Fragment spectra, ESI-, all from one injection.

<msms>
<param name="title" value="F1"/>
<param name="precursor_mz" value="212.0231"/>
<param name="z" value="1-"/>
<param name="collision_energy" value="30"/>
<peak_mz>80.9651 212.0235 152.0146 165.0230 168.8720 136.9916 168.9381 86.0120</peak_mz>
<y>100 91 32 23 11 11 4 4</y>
<assignment>"HO3S-" "precursor" "" "" "" "C3H5O4S- loss of C2H5NO2" "" ""</assignment>
</msms>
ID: Ion C5H10NO6S-, likely [M-H]- of C5H11NO6S; structure open. Estimated probability 0.99. Retention time: 1.3 min.

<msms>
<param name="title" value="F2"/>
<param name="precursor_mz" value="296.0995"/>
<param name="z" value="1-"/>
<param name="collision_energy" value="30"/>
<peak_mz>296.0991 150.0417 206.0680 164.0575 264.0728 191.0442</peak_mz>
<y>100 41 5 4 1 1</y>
<assignment>"precursor" "C5H4N5O-" "C8H8N5O2- loss of C3H6O3" "C6H6N5O-" "" ""</assignment>
</msms>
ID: Ion formula C11H14N5O5-; adduct and structure open. Likely class: Purine nucleosides. Estimated probability 1.00. Retention time: 1.4 min.

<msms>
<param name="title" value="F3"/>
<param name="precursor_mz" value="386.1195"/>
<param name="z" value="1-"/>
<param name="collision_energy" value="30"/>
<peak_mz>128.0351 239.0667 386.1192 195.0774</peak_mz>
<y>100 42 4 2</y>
<assignment>"C5H6NO3-" "C10H11N2O5-" "precursor" ""</assignment>
</msms>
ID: Ion formula C15H20N3O9-; adduct and structure open. Estimated probability 0.99. Retention time: 1.5 min.

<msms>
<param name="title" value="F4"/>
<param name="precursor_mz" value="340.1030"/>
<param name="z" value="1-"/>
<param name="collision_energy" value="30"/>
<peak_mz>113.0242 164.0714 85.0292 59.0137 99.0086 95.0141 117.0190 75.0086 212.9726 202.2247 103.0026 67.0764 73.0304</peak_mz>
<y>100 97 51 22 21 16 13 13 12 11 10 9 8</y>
<assignment>"C5H5O3-" "C9H10NO2-" "C4H5O2-" "C2H3O2-" "C4H3O3-" "C5H3O2-" "C4H5O4-" "C2H3O3-" "" "" "C3H3O4-" "" ""</assignment>
</msms>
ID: Ion C15H18NO8-, likely [M-H]- of C15H19NO8; structure open. Estimated probability 0.99. Retention time: 1.5 min.

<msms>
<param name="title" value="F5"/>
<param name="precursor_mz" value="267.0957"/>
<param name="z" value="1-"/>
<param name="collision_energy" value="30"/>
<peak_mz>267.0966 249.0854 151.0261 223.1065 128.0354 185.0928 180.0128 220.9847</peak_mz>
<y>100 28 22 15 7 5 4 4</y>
<assignment>"precursor" "C10H14N2NaO4- loss of H2O" "" "C9H16N2NaO3- loss of CO2" "C5H6NO3-" "C8H13N2O3- loss of C2H3NaO2" "" ""</assignment>
</msms>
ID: Ion C10H16N2NaO5-, likely [M+Na-2H]- of C10H18N2O5; structure open. Likely class: Carboxylic acids and derivatives. Another ion of the same compound would help confirm this. Estimated probability 0.93. Retention time: 1.6 min.

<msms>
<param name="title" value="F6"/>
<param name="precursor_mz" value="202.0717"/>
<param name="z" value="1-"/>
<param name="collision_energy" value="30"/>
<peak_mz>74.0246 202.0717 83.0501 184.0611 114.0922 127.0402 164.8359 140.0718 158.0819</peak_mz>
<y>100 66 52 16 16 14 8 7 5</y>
<assignment>"C2H4NO2- glycinate" "precursor" "C5H7O-" "C8H10NO4- loss of H2O" "C6H12NO- loss of C2O4" "C6H7O3- loss of C2H5NO2" "" "C7H10NO2- loss of CH2O3" "C7H12NO3- loss of CO2"</assignment>
</msms>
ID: Neutral formula C8H13NO5 ([M-H]-); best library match Adipoylglycine, SMILES C(NC(=O)CCCCC(=O)O)C(=O)O. Retention time: 1.6 min.

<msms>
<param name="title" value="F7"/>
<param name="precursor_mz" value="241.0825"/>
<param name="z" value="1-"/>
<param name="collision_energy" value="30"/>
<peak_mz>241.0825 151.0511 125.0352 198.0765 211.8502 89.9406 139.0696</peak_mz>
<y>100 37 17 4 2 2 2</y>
<assignment>"precursor" "C7H7N2O2- loss of C3H6O3" "C5H5N2O2-" "C9H12NO4- loss of HNCO" "" "" ""</assignment>
</msms>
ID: Ion formula C10H13N2O5-; adduct and structure open. Likely class: Pyrimidine nucleosides. Estimated probability 1.00. Retention time: 1.6 min.

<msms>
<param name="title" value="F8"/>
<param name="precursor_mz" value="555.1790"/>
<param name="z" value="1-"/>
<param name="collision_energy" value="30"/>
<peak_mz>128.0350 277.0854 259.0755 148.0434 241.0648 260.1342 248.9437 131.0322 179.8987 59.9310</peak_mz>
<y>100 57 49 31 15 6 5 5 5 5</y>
<assignment>"C5H6NO3-" "C10H17N2O5S-" "" "C5H10NO2S-" "" "" "" "" "" ""</assignment>
</msms>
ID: Ion formula C20H35N4O10S2-; adduct and structure open. Likely class: Carboxylic acids and derivatives. Another ion of the same compound would help confirm this. Estimated probability 0.94. Retention time: 1.6 min.

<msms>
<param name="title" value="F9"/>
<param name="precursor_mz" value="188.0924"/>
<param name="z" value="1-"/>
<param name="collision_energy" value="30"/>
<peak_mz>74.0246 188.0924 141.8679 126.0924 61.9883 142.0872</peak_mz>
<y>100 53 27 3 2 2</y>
<assignment>"C2H4NO2-" "precursor" "" "" "" ""</assignment>
</msms>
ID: Ion formula C8H14NO4-; adduct and structure open. Likely class: Carboxylic acids and derivatives. Estimated probability 1.00. Retention time: 1.7 min.

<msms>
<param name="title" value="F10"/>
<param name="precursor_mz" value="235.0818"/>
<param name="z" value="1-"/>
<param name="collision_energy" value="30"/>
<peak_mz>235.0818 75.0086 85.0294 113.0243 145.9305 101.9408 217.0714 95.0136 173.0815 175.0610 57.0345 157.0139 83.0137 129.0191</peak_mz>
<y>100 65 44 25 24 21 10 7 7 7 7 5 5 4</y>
<assignment>"precursor" "C2H3O3-" "C4H5O2-" "C5H5O3-" "" "" "C9H13O6- loss of H2O" "C5H3O2-" "C8H13O4- loss of CH2O3" "C7H11O5- loss of C2H4O2" "C3H5O-" "C6H5O5- loss of C3H10O2" "C4H3O2-" "C5H5O4-"</assignment>
</msms>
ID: Ion formula C9H15O7-; adduct and structure open. Likely class: Organooxygen compounds. Estimated probability 1.00. Retention time: 1.7 min.

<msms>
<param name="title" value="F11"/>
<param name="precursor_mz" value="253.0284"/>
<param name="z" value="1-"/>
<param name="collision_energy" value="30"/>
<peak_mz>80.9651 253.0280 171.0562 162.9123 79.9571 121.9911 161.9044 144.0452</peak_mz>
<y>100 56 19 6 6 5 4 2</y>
<assignment>"HO3S-" "precursor" "C10H7N2O- loss of H2O3S" "" "" "C2H4NO3S-" "" ""</assignment>
</msms>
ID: Ion C10H9N2O4S-, likely [M-H]- of C10H10N2O4S; structure open. Estimated probability 0.99. Retention time: 1.8 min.

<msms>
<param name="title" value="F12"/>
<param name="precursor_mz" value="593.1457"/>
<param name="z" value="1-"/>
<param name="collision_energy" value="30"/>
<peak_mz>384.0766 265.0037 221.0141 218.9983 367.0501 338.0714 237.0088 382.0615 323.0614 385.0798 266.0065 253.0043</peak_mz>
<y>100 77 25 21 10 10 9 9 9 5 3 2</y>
<assignment>"" "" "C4H8ClF2N2O4-" "" "" "" "" "" "" "" "" ""</assignment>
</msms>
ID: Precursor ion composition C23H28ClF2N4O10-; no structure assigned. Retention time: 1.8 min.

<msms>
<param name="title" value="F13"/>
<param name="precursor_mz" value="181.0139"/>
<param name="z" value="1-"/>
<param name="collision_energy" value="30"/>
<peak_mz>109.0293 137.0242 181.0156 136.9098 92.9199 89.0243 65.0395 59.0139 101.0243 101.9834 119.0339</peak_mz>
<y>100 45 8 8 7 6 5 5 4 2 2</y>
<assignment>"C6H5O2- loss of C2O3" "C7H5O3- loss of CO2" "precursor" "" "" "" "C5H5-" "" "" "" ""</assignment>
</msms>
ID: Ion C8H5O5-, likely [M-H]- of C8H6O5; structure open. Estimated probability 0.98. Retention time: 1.8 min.

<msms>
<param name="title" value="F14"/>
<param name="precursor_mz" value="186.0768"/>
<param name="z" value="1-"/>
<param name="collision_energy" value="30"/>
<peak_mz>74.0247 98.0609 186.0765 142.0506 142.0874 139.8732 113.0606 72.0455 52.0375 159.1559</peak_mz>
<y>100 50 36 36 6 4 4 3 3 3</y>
<assignment>"C2H4NO2-" "C5H8NO- loss of C3H4O3" "precursor" "C6H8NO3- loss of C2H4O" "C7H12NO2- loss of CO2" "" "C6H9O2- loss of C2H3NO2" "" "" ""</assignment>
</msms>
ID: Ion C8H12NO4-, likely [M-H]- of C8H13NO4; structure open. Likely class: Carboxylic acids and derivatives. Estimated probability 0.99. Retention time: 1.8 min.
Ranked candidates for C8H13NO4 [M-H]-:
  CC(O)CC=CC(=O)NCC(=O)O (in silico) 15%
  none of these 85%

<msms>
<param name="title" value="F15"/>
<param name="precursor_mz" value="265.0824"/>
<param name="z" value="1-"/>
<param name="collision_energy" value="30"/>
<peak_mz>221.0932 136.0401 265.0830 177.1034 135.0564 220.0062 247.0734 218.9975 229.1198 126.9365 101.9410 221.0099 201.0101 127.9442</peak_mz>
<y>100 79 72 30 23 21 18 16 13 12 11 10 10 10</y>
<assignment>"C11H13N2O3- loss of CO2" "C7H6NO2-" "precursor" "C10H13N2O- loss of C2O4" "C7H7N2O-" "" "" "" "" "" "" "" "" ""</assignment>
</msms>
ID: Ion formula C12H13N2O5-; adduct and structure open. Likely class: Carboxylic acids and derivatives. Estimated probability 0.93. Retention time: 1.8 min.

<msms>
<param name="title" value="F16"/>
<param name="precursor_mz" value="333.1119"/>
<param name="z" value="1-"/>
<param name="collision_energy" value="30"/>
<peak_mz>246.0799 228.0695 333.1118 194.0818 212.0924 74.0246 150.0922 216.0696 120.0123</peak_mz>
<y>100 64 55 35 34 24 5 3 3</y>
<assignment>"C10H16NO4S- loss of C3H5NO2" "C10H14NO3S-" "precursor" "C10H12NO3-" "C10H14NO4-" "C2H4NO2-" "C9H12NO-" "" ""</assignment>
</msms>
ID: Ion C13H21N2O6S-, likely [M-H]- of C13H22N2O6S; structure open. Likely class: Carboxylic acids and derivatives. Estimated probability 0.95. Retention time: 1.8 min.

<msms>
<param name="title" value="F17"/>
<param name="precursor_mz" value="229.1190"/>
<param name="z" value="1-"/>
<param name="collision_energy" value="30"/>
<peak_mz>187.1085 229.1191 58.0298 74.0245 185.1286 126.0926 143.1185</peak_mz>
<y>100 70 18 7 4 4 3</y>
<assignment>"C8H15N2O3- loss of C2H2O" "precursor" "C2H4NO-" "C2H4NO2-" "C9H17N2O2- loss of CO2" "" ""</assignment>
</msms>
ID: Ion formula C10H17N2O4-; adduct and structure open. Likely class: Carboxylic acids and derivatives. Estimated probability 1.00. Retention time: 1.8 min.

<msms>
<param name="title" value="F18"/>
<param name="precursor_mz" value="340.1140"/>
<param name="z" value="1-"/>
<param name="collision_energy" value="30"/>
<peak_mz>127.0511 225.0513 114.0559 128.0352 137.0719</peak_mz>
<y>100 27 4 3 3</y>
<assignment>"C5H7N2O2-" "C9H9N2O5-" "C5H8NO2-" "" ""</assignment>
</msms>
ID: Ion C14H18N3O7-, likely [M-H]- of C14H19N3O7; structure open. Estimated probability 0.99. Retention time: 1.9 min.
Ranked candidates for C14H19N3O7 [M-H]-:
  O=C(O)CC(NC(=O)C1CCC(=O)N1)C(=O)N1CCCC1C(=O)O (in silico) 23%
  none of these 77%

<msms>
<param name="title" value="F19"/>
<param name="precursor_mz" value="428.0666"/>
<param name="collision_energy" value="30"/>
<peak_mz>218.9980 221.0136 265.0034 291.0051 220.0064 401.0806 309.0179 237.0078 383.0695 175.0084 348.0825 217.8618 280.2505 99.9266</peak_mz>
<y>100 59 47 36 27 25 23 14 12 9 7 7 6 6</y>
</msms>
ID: Unassigned. Retention time: 1.9 min.

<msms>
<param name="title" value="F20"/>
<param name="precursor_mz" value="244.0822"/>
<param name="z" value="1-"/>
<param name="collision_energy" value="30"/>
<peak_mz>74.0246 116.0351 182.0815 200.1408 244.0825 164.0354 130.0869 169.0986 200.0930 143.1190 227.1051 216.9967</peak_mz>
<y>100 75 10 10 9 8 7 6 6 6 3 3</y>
<assignment>"C2H4NO2-" "C4H6NO3-" "C9H12NO3- loss of CH2O3" "" "precursor" "C8H6NO3- loss of C2H8O3" "C6H12NO2-" "" "C9H14NO4- loss of CO2" "" "" ""</assignment>
</msms>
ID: Ion C10H14NO6-, likely [M-H]- of C10H15NO6; structure open. Likely class: Carboxylic acids and derivatives. Estimated probability 0.97. Retention time: 1.9 min.

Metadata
Organism or sample type: Mus musculus
MS platform: Thermo Orbitrap Exploris 120
Study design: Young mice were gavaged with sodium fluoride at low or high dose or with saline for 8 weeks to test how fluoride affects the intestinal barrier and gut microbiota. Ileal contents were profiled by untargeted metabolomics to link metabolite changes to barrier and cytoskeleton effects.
Sample: material: ileal contents; dose: 0 mg/kg; treatment: saline control (gavage); strain: C57BL/6J; time: 8 weeks; extract: 80% methanol-water
Dataset: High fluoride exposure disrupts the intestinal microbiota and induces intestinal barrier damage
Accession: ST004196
